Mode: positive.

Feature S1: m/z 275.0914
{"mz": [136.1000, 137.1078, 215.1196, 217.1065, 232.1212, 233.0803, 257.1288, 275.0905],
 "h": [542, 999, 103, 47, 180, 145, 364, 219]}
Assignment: Unknown. Elutes at 10.8 min.

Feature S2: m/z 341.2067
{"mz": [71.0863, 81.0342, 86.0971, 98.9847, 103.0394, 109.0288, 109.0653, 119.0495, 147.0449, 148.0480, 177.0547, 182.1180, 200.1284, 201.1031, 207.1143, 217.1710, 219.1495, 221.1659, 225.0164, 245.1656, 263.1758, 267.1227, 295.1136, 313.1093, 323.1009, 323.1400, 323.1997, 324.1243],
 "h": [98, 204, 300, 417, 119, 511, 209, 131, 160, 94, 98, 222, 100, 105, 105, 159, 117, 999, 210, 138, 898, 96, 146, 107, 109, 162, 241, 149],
 "label": ["C5H11+", "C5H5O+", "C5H12N+", "", "C4H7O3+", "C6H5O2+", "C7H9O+", "C8H7O+", "C9H7O2+", "", "C10H9O3+", "C10H16NO2+", "C10H18NO3+", "", "C11H15N2O2+", "C14H21N2+", "C13H19N2O+", "C13H21N2O+", "", "C15H21N2O+ (loss of C2H8O4)", "C15H23N2O2+ (loss of C2H6O3)", "", "", "", "", "", "", ""]}
Assignment: Best ion formula, uncertain: C17H29N2O5+. Estimated probability 0.56. Elutes at 10.9 min.

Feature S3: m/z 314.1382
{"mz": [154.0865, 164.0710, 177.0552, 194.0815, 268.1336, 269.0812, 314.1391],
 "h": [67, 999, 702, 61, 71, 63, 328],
 "label": ["C8H12NO2+", "C9H10NO2+", "C10H9O3+", "C10H12NO3+", "C17H18NO2+ (loss of CH2O2)", "C16H13O4+ (loss of C2H7N)", "C18H20NO4+ (precursor)"]}
Assignment: The ion is C18H20NO4+. Estimated probability 1.00. Elutes at 10.8 min.

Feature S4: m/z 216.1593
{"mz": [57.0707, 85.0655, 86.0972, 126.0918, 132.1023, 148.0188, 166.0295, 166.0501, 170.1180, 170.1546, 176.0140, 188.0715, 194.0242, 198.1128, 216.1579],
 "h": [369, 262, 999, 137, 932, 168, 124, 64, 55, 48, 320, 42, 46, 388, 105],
 "label": ["C4H9+", "C5H9O+", "C5H12N+", "C7H12NO+ (loss of C4H10O2)", "C6H14NO2+ (loss of C5H8O)", "", "", "", "C9H16NO2+ (loss of C2H6O)", "C10H20NO+ (loss of CH2O2)", "", "", "", "", "C11H22NO3+ (precursor)"]}
Assignment: Ion C11H22NO3+, likely [M+H]+ of C11H21NO3; structure open. Likely class: Carboxylic acids and derivatives. Estimated probability 1.00. Elutes at 10.9 min.

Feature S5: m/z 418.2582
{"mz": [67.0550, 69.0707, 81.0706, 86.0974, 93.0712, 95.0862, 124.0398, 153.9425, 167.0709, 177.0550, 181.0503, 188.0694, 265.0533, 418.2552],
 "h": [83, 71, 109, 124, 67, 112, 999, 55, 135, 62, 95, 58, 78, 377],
 "label": ["C5H7+", "C5H9+", "C6H9+", "C5H12N+", "C7H9+", "C7H11+", "C6H6NO2+", "", "C9H11O3+", "C10H9O3+", "C9H9O4+", "", "", ""]}
Assignment: Precursor ion composition C24H36NO5+; no structure assigned. Elutes at 11.0 min.

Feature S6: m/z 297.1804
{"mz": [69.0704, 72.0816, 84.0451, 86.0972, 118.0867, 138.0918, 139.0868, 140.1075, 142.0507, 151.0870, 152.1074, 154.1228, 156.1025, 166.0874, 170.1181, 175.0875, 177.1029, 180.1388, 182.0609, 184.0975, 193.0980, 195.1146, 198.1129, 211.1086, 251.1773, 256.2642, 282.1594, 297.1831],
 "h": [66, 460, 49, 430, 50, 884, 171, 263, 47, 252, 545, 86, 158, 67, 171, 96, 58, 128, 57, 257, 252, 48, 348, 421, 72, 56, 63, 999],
 "label": ["C5H9+", "C4H10N+", "C4H6NO+", "C5H12N+", "C5H12NO2+", "C8H12NO+", "C7H11N2O+", "C8H14NO+", "C6H8NO3+", "C8H11N2O+", "C9H14NO+", "C9H16NO+", "C8H14NO2+", "C9H12NO2+", "C9H16NO2+", "", "C10H13N2O+", "C11H18NO+", "", "C9H14NO3+", "C10H13N2O2+", "C10H15N2O2+", "C10H16NO3+ (loss of C5H9NO)", "C10H15N2O3+ (loss of C5H10O)", "C14H23N2O2+ (loss of CH2O2)", "", "", "C15H25N2O4+ (precursor)"]}
Assignment: Best ion formula, uncertain: C15H25N2O4+. Estimated probability 0.84. Elutes at 10.9 min.

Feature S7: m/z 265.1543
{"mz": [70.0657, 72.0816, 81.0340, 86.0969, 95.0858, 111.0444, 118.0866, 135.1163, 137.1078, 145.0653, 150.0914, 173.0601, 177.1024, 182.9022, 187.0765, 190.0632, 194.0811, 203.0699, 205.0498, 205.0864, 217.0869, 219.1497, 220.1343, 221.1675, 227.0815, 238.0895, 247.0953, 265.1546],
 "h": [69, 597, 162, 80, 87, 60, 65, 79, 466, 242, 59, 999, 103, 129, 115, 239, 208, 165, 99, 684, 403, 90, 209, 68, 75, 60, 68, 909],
 "label": ["C4H8N+", "C4H10N+", "C5H5O+", "C5H12N+", "C7H11+", "C6H7O2+", "C5H12NO2+", "", "C8H13N2+", "C10H9O+", "C9H12NO+", "C11H9O2+ (loss of C3H12N2O)", "C10H13N2O+ (loss of C4H8O2)", "", "C12H11O2+ (loss of C2H10N2O)", "C11H10O3+•", "C10H12NO3+ (loss of C4H9N)", "", "", "C12H13O3+ (loss of C2H8N2)", "", "C13H19N2O+ (loss of CH2O2)", "C13H18NO2+ (loss of CH3NO)", "", "", "", "", "C14H21N2O3+ (precursor)"]}
Assignment: The ion is C14H21N2O3+. Estimated probability 0.96. Elutes at 10.8 min.

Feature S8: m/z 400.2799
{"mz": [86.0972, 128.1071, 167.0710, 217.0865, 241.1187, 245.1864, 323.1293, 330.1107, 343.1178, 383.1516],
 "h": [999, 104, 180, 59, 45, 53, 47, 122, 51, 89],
 "label": ["C5H12N+", "C7H14NO+", "C9H11O3+", "C13H13O3+", "C11H17N2O4+", "C12H25N2O3+", "", "", "", ""]}
Assignment: Ion C20H38N3O5+, likely [M+H]+ of C20H37N3O5; structure open. This ion alone may not settle the call. Estimated probability 0.90. Elutes at 10.9 min.

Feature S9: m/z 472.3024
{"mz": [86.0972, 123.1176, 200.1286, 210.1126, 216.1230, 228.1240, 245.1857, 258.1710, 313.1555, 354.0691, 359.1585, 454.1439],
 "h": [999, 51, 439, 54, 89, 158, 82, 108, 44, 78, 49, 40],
 "label": ["C5H12N+", "C9H15+", "C10H18NO3+", "C11H16NO3+", "", "C11H18NO4+", "", "C13H24NO4+", "", "", "", ""]}
Assignment: Ion C23H42N3O7+, likely [M+H]+ of C23H41N3O7; structure open. Estimated probability 0.93. Elutes at 10.9 min.

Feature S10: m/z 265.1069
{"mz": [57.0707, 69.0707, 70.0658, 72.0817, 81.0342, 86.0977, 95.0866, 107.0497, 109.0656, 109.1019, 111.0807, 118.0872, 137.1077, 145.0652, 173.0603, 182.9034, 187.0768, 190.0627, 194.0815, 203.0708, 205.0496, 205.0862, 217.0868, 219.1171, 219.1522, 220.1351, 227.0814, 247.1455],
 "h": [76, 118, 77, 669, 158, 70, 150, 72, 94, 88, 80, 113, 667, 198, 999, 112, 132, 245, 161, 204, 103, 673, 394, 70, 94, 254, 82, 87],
 "label": ["C4H9+", "C5H9+", "", "", "C5H5O+", "", "C7H11+", "C7H7O+", "C7H9O+", "C8H13+", "C7H11O+", "", "", "C10H9O+", "C11H9O2+ (loss of C3H8O3)", "", "C12H11O2+ (loss of C2H6O3)", "C11H10O3+•", "", "C12H11O3+ (loss of C2H6O2)", "C11H9O4+ (loss of C3H8O)", "C12H13O3+ (loss of C2H4O2)", "C13H13O3+ (loss of CH4O2)", "", "", "", "", ""]}
Assignment: The ion is C14H17O5+. Estimated probability 0.96. Elutes at 10.8 min.

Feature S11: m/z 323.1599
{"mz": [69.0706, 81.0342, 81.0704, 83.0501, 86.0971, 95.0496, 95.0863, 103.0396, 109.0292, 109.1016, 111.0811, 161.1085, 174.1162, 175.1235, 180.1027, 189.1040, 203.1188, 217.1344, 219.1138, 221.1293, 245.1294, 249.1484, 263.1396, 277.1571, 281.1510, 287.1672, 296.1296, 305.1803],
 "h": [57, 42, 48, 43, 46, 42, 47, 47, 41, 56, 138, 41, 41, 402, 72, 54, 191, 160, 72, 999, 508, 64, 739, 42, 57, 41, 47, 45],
 "label": ["C5H9+", "C5H5O+", "C6H9+", "C5H7O+", "C5H12N+", "C6H7O+", "C7H11+", "C4H7O3+", "C6H5O2+", "C8H13+", "C7H11O+", "C10H13N2+", "", "C11H15N2+", "C10H14NO2+", "C11H13N2O+", "C12H15N2O+", "C13H17N2O+", "C12H15N2O2+", "C12H17N2O2+", "C14H17N2O2+ (loss of C2H6O3)", "", "C14H19N2O3+ (loss of C2H4O2)", "", "C14H21N2O4+ (loss of C2H2O)", "", "", ""]}
Assignment: The ion is C16H23N2O5+. Estimated probability 0.99. Elutes at 11.0 min.

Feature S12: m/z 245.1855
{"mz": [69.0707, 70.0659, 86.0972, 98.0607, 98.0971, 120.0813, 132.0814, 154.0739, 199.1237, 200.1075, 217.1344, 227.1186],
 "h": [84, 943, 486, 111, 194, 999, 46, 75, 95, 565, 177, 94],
 "label": ["C5H9+", "C4H8N+", "C5H12N+", "C5H8NO+", "C6H12N+", "C8H10N+", "C9H10N+", "", "", "", "", ""]}
Assignment: Ion C12H25N2O3+, likely [M+H]+ of C12H24N2O3; structure open. Likely class: Carboxylic acids and derivatives. Estimated probability 0.92. Elutes at 10.9 min.
Candidates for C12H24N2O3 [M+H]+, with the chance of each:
- 0.08 Isoleucylisoleucine, CCC(C)C(N)C(=O)NC(C(=O)O)C(C)CC
- 0.06 H-Leu-Ile-OH, CCC(C)C(NC(=O)C(N)CC(C)C)C(=O)O
- 0.05 Leucylleucine, CC(C)CC(N)C(=O)NC(CC(C)C)C(=O)O
- 0.04 H-Ile-Leu-OH, CCC(C)C(N)C(=O)NC(CC(C)C)C(=O)O
- 0.77 not listed

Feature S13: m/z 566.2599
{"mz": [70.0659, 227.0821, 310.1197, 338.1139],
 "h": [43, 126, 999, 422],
 "label": ["C4H8N+", "C13H11N2O2+", "C17H16N3O3+", ""]}
Assignment: Ion C29H36N5O7+, likely [M+H]+ of C29H35N5O7; structure open. Likely class: Carboxylic acids and derivatives. Estimated probability 0.98. Elutes at 10.8 min.
Candidates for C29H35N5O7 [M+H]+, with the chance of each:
- 0.07 Cc1nc(C(=O)NC(CCC(=O)O)C(=O)NC(CC(C)C)C(=O)N2CCCC2C(=O)O)cc2c1[nH]c1ccccc12 (in silico)
- 0.07 CCC(C)C(NC(=O)C(CCC(=O)O)NC(=O)c1cc2c([nH]c3ccccc32)c(C)n1)C(=O)N1CCCC1C(=O)O (in silico)
- 0.86 not listed

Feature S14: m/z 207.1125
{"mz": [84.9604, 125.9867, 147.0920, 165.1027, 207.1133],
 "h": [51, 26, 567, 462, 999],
 "label": ["", "", "C9H11N2+ (loss of C2H4O2)", "C9H13N2O+ (loss of C2H2O)", "C11H15N2O2+ (precursor)"]}
Assignment: The ion is C11H15N2O2+. Estimated probability 0.99. Elutes at 10.8 min.

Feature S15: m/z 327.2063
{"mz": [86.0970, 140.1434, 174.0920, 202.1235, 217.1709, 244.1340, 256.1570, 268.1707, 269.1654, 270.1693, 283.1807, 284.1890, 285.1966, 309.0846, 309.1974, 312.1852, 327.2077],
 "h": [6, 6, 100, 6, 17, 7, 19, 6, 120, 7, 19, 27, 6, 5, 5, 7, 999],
 "label": ["C5H12N+", "C9H18N+", "C11H12NO+", "C13H16NO+", "C14H21N2+", "C15H18NO2+ (loss of C5H9N)", "", "C18H22NO+ (loss of C2H5NO)", "C17H21N2O+ (loss of C3H6O)", "", "", "C18H24N2O+•", "C18H25N2O+ (loss of C2H2O)", "", "C20H25N2O+ (loss of H2O)", "", "C20H27N2O2+ (precursor)"]}
Assignment: Ion C20H27N2O2+, likely [M+H]+ of C20H26N2O2; structure open. Estimated probability 0.74. Elutes at 10.8 min.

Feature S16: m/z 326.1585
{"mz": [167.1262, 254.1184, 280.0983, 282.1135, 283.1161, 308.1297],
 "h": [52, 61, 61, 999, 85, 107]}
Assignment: Not annotated. Elutes at 11.0 min.

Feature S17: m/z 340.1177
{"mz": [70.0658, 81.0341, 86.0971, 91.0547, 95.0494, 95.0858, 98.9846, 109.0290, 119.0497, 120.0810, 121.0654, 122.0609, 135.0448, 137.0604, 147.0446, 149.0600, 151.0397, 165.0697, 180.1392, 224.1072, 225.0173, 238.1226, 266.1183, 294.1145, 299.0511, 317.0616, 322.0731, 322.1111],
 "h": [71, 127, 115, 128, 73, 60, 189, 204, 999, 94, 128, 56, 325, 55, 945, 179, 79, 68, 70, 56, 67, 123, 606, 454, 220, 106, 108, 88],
 "label": ["C4H8N+", "C5H5O+", "", "C7H7+", "C6H7O+", "C7H11+", "", "C6H5O2+", "C8H7O+", "C8H10N+", "C8H9O+", "C7H8NO+", "C8H7O2+", "C8H9O2+", "C9H7O2+", "C9H9O2+", "C8H7O3+", "C13H9+", "", "C15H14NO+", "", "", "C17H16NO2+ (loss of C2H2O3)", "C18H16NO3+ (loss of CH2O2)", "", "", "", ""]}
Assignment: Ion C19H18NO5+, likely [M+H]+ of C19H17NO5; structure open. Estimated probability 0.84. Elutes at 10.9 min.

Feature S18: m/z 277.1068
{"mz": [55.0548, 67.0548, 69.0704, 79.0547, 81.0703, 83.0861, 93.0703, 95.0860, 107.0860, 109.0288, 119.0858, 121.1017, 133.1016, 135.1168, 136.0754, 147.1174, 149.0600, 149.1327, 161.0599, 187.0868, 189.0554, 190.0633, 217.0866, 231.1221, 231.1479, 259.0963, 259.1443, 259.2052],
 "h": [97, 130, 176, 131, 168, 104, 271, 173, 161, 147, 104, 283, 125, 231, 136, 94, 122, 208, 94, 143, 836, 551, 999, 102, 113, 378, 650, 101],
 "label": ["C4H7+", "C5H7+", "C5H9+", "C6H7+", "C6H9+", "C6H11+", "C7H9+", "C7H11+", "C8H11+", "C6H5O2+", "C9H11+", "C9H13+", "C10H13+", "", "", "C11H15+", "C9H9O2+", "", "C10H9O2+", "", "C11H9O3+ (loss of C4H8O2)", "C11H10O3+•", "C13H13O3+ (loss of C2H4O2)", "", "", "", "", ""]}
Assignment: Ion C15H17O5+, likely [M+H]+ of C15H16O5; structure open. Estimated probability 0.94. Elutes at 11.0 min.

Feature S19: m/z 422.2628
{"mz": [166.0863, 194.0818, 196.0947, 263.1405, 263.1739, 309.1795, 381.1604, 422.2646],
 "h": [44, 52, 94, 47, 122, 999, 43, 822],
 "label": ["C9H12NO2+", "C10H12NO3+", "C8H15NNaO3+", "", "C13H24N2NaO2+", "C14H26N2NaO4+", "", "C20H37N3NaO5+ (precursor)"]}
Assignment: Ion C20H37N3NaO5+, likely [M+Na]+ of C20H37N3O5; structure open. Estimated probability 0.95. Elutes at 10.9 min.

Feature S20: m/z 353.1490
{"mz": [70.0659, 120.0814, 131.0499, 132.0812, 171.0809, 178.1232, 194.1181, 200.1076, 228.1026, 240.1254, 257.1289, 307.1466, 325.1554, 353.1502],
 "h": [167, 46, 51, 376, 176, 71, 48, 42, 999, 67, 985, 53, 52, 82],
 "label": ["C4H8N+", "C8H10N+", "C9H7O+", "C9H10N+", "C12H11O+", "C11H16NO+", "C11H16NO2+", "C13H14NO+", "C14H14NO2+", "", "C15H17N2O2+ (loss of C5H4O2)", "", "C19H21N2O3+ (loss of CO)", "C20H21N2O4+ (precursor)"]}
Assignment: Ion C20H21N2O4+, likely [M+H]+ of C20H20N2O4; structure open. Likely class: Carboxylic acids and derivatives. Estimated probability 0.95. Elutes at 10.8 min.

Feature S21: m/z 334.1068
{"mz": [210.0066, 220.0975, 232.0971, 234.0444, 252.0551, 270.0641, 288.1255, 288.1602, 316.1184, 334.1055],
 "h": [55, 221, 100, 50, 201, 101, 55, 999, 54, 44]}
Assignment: No annotation. Elutes at 11.0 min.

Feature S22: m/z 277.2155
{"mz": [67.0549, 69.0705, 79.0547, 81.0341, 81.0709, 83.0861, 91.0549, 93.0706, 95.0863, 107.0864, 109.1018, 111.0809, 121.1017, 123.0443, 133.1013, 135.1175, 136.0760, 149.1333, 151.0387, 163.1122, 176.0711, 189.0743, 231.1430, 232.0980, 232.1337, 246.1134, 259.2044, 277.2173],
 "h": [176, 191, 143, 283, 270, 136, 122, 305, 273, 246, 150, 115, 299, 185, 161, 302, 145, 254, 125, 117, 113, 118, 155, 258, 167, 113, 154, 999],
 "label": ["C5H7+", "C5H9+", "C6H7+", "C5H5O+", "C6H9+", "C6H11+", "C7H7+", "C7H9+", "C7H11+", "C8H11+", "C8H13+", "C7H11O+", "C9H13+", "C7H7O2+", "C10H13+", "C10H15+", "", "C11H17+", "", "C11H15O+", "", "", "", "", "", "", "", "C18H29O2+ (precursor)"]}
Assignment: The ion is C18H29O2+. Estimated probability 1.00. Elutes at 10.7 min.

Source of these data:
Source given for the study: cereal vinegar sediment (food)
Mass spectrometer: Q Exactive HF-X
Sample: extract: 80% methanol; material: cereal vinegar sediment; method: positive mode, HSS T3, Q Exactive HF-X
Title: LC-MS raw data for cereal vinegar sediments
